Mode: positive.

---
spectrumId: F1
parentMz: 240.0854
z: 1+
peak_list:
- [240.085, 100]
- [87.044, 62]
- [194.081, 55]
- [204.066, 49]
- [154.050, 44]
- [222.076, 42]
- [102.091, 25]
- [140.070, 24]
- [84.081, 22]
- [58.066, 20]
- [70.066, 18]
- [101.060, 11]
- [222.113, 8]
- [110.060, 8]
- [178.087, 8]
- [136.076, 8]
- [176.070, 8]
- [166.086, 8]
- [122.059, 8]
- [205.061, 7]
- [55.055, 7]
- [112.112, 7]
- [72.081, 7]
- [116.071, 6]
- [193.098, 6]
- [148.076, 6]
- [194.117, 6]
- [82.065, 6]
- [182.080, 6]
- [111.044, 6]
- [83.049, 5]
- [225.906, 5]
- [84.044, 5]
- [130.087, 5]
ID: Not annotated. Retention 42 s.

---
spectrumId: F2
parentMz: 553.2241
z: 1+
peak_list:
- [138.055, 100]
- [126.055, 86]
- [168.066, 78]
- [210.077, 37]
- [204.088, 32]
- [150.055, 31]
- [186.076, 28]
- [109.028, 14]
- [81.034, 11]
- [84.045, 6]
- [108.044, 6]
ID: Ion formula C22H37N2O14+; adduct and structure open. Retention 42 s.

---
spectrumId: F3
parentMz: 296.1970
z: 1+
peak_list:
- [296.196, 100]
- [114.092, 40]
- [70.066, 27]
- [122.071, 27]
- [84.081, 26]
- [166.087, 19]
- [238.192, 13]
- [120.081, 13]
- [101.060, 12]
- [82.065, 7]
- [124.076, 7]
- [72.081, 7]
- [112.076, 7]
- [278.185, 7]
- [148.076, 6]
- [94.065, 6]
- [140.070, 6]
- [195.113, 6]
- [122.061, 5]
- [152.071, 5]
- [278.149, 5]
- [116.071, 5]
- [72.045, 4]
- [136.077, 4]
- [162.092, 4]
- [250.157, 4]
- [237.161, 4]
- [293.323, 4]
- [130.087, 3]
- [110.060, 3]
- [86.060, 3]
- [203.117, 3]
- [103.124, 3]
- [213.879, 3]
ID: Ion formula probably C15H26N3O3+. Another ion of the same compound would help confirm this. Retention 48 s.

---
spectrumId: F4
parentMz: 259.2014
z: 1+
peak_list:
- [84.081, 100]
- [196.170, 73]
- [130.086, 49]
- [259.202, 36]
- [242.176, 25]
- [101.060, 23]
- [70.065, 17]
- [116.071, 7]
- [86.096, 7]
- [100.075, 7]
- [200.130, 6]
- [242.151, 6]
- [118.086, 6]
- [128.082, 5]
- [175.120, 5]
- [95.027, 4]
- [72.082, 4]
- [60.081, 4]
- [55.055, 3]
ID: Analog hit: Lys-C4:0 | CCCC(=O)NC(CCCCN)C(=O)O | [M+H]+ | delta +42.0470 | +C3H6. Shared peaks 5, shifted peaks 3. Likely C13H26N2O3, observed as [M+H]+. The scaffold is a hypothesis. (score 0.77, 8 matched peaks). Retention 51 s.

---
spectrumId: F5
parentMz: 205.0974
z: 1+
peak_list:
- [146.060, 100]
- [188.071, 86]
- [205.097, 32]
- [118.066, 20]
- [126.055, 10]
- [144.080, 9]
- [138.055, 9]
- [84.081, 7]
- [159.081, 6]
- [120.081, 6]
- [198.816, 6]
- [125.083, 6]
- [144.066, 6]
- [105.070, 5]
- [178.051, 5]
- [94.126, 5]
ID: Ion formula C11H13N2O2+; adduct and structure open. Retention 52 s.

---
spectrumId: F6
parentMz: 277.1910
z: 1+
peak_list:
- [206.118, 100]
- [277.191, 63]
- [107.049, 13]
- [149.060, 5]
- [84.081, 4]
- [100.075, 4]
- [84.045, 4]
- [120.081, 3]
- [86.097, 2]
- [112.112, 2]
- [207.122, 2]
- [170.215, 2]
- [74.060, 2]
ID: Fragment formulas: 206.118 C12H16NO2+, 149.060 C9H9O2+, 107.049 C7H7O+. C16H25N2O2+; most likely C16H24N2O2 as [M+H]+. No structure assigned. Retention 59 s.
Candidates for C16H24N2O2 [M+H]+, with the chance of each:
- O=C(CCc1ccc(O)cc1)NCCCN1CCCC1 (in silico), p=0.21
- something else, p=0.79

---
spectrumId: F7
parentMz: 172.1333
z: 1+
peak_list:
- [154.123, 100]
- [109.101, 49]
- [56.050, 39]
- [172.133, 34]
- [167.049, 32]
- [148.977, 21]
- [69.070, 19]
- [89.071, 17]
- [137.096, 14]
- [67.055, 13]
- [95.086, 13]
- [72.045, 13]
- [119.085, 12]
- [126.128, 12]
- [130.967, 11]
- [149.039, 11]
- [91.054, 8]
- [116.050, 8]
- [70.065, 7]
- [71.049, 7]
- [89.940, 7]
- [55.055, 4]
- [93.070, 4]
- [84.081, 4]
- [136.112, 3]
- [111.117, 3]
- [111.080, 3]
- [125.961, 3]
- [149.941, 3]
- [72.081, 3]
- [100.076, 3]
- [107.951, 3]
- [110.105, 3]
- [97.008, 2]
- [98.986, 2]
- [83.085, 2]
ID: Assigned ions: 154.123 C9H16NO+, 137.096 C9H13O+, 109.101 C8H13+, 69.070 C5H9+, 67.055 C5H7+, 56.050 C3H6N+. Ion formula C9H18NO2+; adduct and structure open. Retention 64 s.

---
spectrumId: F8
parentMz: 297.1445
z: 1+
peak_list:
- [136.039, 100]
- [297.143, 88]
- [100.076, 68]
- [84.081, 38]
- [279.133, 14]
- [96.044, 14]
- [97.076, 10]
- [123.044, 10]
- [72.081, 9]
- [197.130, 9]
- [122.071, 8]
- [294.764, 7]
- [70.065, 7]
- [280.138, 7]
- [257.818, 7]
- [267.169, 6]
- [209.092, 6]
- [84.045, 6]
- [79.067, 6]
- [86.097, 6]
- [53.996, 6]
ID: Peaks explained: 279.133 C14H19N2O4+, 136.039 C7H6NO2+, 100.076 C5H10NO+, 97.076 C5H9N2+, 96.044 C5H6NO+, 84.081 C5H10N+. Level 4: C14H20N2O5 | [M+H]+. Retention 71 s.

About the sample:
Species: Mus musculus
Instrument: Q Exactive
Preparation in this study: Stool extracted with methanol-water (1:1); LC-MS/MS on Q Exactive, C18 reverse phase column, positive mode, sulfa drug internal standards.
Time: pre sleep deprivation
Latitude and longitude as deposited: 42.06 N, 87.67 W
Strain: C57BL/6N
Treatment: MV
Sleep: sleep deprivation
Extract: methanol-water (1:1)
Method: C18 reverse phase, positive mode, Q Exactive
Material: stool
Dataset: ONR Primary - Stool
MassIVE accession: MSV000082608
